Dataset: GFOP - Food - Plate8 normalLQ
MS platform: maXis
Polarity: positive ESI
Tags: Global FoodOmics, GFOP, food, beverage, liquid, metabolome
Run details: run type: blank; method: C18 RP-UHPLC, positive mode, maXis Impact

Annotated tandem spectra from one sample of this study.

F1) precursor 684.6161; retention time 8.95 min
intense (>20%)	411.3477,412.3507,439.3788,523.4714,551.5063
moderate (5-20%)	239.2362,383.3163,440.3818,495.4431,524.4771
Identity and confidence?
Composition C41H82NO6+; not identified further.

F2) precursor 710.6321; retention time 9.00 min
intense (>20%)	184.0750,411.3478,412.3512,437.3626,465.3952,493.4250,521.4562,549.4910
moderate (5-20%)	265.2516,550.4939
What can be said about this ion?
Level 3: TG 40:1 | C43H80O6 | [M+NH4]+.

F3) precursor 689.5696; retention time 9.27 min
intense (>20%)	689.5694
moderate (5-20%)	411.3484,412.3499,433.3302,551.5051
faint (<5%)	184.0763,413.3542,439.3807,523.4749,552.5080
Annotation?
C41H78NaO6+; most likely C41H78O6 as [M+Na]+. No structure assigned.

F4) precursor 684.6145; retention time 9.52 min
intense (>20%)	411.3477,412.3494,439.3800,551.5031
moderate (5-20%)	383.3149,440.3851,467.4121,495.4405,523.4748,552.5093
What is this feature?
Peaks explained: 551.5031 C35H67O4+, 439.3800 C27H51O4+, 411.3477 C25H47O4+. triacylglycerol; TG 38:0; C41H78O6; [M+NH4]+.

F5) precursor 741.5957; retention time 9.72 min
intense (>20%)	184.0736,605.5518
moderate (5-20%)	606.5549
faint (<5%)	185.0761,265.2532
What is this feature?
Level 4: C42H82N2O6P+.
